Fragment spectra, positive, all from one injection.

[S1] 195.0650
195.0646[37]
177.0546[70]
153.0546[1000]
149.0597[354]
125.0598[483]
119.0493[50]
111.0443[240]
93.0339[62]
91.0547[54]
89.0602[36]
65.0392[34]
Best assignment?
Main product ions: 177.0546 C10H9O3+, 153.0546 C8H9O3+, 149.0597 C9H9O2+, 125.0598 C7H9O2+, 111.0443 C6H7O2+, 93.0339 C6H5O+. The ion is C10H11O4+. tR 0.5 min.

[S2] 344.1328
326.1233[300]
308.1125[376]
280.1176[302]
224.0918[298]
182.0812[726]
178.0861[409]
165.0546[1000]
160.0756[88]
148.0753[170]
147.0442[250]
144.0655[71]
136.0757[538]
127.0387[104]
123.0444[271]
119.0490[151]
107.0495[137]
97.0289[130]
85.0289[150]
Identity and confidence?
Main product ions: 182.0812 C9H12NO3+, 178.0861 C10H12NO2+, 165.0546 C9H9O3+, 136.0757 C8H10NO+. C15H22NO8+; most likely C15H21NO8 as [M+H]+. No structure assigned. tR 0.5 min.
Structure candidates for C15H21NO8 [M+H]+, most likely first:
O=C(O)C(Cc1ccc(O)cc1)NC1OC(CO)C(O)C(O)C1O 10%
N-Fructosyl tyrosine, O=C(O)C(Cc1ccc(O)cc1)NCC1(O)OC(CO)C(O)C1O 8%
N-(1-deoxy-fructopyranos-1-yl)-tyrosine betaine, O=C(O)C(Cc1ccc(O)cc1)NCC1(O)OCC(O)C(O)C1O 8%
O=C(O)C(Cc1ccc(O)cc1)NC1(CO)OC(CO)C(O)C1O 5%
O=CC(NC(Cc1ccc(O)cc1)C(=O)O)C(O)C(O)C(O)CO (in silico) 3%
not listed 66%

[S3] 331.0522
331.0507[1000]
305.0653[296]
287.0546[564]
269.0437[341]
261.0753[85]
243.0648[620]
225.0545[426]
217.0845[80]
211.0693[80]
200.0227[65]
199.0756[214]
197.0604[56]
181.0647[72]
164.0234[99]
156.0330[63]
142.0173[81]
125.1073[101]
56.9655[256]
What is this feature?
No annotation. tR 0.8 min.

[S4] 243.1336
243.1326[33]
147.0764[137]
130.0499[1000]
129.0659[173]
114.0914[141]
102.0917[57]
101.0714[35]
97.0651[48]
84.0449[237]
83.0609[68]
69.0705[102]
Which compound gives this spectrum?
Main product ions: 130.0499 C5H8NO3+, 129.0659 C5H9N2O2+, 84.0449 C4H6NO+. C11H19N2O4+; most likely C11H18N2O4 as [M+H]+. No structure assigned. tR 2.0 min.

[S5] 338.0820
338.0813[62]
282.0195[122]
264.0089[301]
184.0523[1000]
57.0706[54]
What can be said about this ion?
Main product ions: 282.0195 C9H13ClNO5S+, 264.0089 C9H11ClNO4S+, 184.0523 C9H11ClNO+, 57.0706 C4H9+. C13H21ClNO5S+; most likely C13H20ClNO5S as [M+H]+. No structure assigned. tR 2.2 min.

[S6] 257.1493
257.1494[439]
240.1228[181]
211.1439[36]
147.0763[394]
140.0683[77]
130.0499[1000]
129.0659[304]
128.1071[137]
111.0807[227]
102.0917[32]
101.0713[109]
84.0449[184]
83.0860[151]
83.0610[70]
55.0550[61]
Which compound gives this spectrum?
C12H21N2O4+; most likely C12H20N2O4 as [M+H]+. No structure assigned. Class: Carboxylic acids and derivatives. tR 2.7 min.
Structure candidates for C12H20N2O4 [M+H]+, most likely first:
N(2)-[(2E)-3-methylhex-2-enoyl]-glutamine, CCCC(C)=CC(=O)NC(CCC(N)=O)C(=O)O 17%
5-amino-2-(hept-2-enoylamino)-5-oxopentanoic acid, CCCCC=CC(=O)NC(CCC(N)=O)C(=O)O (in silico) 6%
not listed 77%

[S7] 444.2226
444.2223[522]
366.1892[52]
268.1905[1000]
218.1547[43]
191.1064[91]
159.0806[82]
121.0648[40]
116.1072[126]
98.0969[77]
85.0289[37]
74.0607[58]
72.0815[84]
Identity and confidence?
Main product ions: 268.1905 C15H26NO3+, 191.1064 C12H15O2+, 116.1072 C6H14NO+, 72.0815 C4H10N+. C21H34NO9+; most likely C21H33NO9 as [M+H]+. No structure assigned. tR 2.8 min.
Structure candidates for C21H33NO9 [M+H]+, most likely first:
COCCc1ccc(OCC(CNC(C)C)OC2OC(C(=O)O)C(O)C(O)C2O)cc1 (in silico) 22%
not listed 78%

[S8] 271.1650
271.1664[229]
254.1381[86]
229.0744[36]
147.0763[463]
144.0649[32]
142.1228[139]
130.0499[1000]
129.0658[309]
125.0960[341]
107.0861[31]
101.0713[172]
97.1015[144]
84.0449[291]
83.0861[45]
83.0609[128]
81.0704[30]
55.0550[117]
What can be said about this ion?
Peaks explained: 147.0763 C5H11N2O3+, 130.0499 C5H8NO3+, 125.0960 C8H13O+. C13H22N2O4, seen as [M+H]+: FA 8:1 amide of glutamine. tR 3.2 min.

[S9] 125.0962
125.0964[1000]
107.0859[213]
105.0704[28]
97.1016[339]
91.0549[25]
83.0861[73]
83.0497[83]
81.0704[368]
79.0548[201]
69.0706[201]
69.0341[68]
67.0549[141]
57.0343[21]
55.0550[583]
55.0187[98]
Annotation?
Main product ions: 107.0859 C8H11+, 97.1016 C7H13+, 81.0704 C6H9+, 79.0548 C6H7+, 69.0706 C5H9+, 55.0550 C4H7+. The ion is C8H13O+. May be an in-source fragment. tR 3.3 min.

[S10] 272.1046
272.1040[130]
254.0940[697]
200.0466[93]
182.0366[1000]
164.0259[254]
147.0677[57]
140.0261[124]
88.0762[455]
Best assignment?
Main product ions: 254.0940 C13H17ClNO2+, 182.0366 C9H9ClNO+, 88.0762 C4H10NO+. C13H19ClNO3+; most likely C13H18ClNO3 as [M+H]+. No structure assigned. tR 3.6 min.

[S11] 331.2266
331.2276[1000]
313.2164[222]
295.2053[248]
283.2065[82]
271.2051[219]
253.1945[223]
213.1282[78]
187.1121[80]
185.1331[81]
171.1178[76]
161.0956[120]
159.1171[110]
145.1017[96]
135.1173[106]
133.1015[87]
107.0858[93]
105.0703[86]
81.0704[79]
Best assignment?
Main product ions: 313.2164 C21H29O2+, 295.2053 C21H27O+, 161.0956 C11H13O+, 159.1171 C12H15+, 145.1017 C11H13+, 135.1173 C10H15+. The ion is C21H31O3+. tR 3.6 min.
Structure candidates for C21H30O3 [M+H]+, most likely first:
CC(=O)OC1CCC2(C)C(CCC3C4=CCC(=O)C4(C)CCC32)C1 10%
CC(=O)OC1CCC2(C)C(CCC3C4=CC(=O)CC4(C)CCC32)C1 7%
CC(=O)OC1CCC2(C)C(CCC3C4CCC(=O)C(C)=C4CC32)C1 5%
CC(=O)OC1CCC2(C)C3=CC(=O)C4(C)CCCC4C3CCC2C1 4%
not listed 74%

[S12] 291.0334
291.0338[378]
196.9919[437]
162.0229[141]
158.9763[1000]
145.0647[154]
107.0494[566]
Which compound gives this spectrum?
Fragments: 196.9919 C10H7Cl2+, 158.9763 C7H5Cl2+, 145.0647 C10H9O+, 107.0494 C7H7O+. Ion formula probably C16H13Cl2O+. tR 3.7 min.

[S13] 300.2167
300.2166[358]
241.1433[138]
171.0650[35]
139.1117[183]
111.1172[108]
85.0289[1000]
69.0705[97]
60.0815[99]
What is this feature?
Fragment formulas: 241.1433 C13H21O4+, 139.1117 C9H15O+, 85.0289 C4H5O2+. Fragments are those of a acylcarnitine. Mass fits CAR 9:1, C16H29NO4, as [M+H]+. tR 3.7 min.

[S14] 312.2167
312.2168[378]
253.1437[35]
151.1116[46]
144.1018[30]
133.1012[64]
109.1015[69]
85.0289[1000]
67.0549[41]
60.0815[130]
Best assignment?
Main product ions: 109.1015 C8H13+, 85.0289 C4H5O2+, 60.0815 C3H10N+. [M+H]+ of CAR 10:2, C17H29NO4 (rule-based lipid annotation). The chain is known only by its carbons and double bonds. tR 4.0 min.

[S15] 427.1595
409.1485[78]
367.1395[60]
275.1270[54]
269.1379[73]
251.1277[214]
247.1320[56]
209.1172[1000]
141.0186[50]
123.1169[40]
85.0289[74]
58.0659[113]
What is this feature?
Fragments: 367.1395 C18H23O8+, 251.1277 C14H19O4+, 209.1172 C12H17O3+, 85.0289 C4H5O2+. The ion is C20H27O10+. tR 4.5 min.

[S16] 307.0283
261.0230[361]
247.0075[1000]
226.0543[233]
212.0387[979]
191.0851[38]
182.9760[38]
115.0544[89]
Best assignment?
C16H13Cl2O2+; most likely C16H12Cl2O2 as [M+H]+. No structure assigned. tR 4.6 min.

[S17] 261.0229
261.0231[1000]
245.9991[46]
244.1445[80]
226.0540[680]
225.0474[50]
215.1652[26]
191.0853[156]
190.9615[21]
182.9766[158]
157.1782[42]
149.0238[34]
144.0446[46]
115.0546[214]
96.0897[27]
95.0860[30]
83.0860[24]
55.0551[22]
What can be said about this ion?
Fragments: 225.0474 C15H10Cl+, 191.0853 C15H11+, 182.9766 C9H5Cl2+, 115.0546 C9H7+. The ion is C15H11Cl2+. tR 4.6 min.

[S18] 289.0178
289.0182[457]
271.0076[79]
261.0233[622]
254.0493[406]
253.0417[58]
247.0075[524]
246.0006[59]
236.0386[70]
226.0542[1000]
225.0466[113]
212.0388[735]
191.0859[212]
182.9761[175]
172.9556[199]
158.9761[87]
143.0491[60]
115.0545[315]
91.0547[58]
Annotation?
Assigned ions: 261.0233 C15H11Cl2+, 247.0075 C14H9Cl2+, 191.0859 C15H11+, 182.9761 C9H5Cl2+, 172.9556 C7H3Cl2O+, 115.0545 C9H7+. The ion is C16H11Cl2O+. tR 4.8 min.

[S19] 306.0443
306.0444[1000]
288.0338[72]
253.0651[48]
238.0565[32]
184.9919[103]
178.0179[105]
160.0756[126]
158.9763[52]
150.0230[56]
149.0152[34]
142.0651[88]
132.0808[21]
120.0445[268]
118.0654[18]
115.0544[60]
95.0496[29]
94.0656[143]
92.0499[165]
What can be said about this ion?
Peaks explained: 120.0445 C7H6NO+, 94.0656 C6H8N+, 92.0499 C6H6N+. The ion is C16H14Cl2NO+. tR 5.2 min.

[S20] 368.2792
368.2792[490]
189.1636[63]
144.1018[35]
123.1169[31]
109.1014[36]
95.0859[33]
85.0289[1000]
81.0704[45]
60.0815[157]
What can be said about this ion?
Fragments: 85.0289 C4H5O2+, 60.0815 C3H10N+. Lipid: CAR 14:2 (C21H37NO4, [M+H]+). tR 5.3 min.

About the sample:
Source: Homo sapiens
Mass spectrometer: Q Exactive
Study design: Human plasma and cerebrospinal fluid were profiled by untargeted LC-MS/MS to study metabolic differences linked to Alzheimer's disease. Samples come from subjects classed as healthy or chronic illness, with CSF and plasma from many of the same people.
Extract: methanol-water (4:1)
Clinical group: Alzheimer's disease or chronic illness
Material: blood plasma
Method: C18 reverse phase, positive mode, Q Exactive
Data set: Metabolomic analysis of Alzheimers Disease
Tags: Alzheimer's, Plasma, CSF
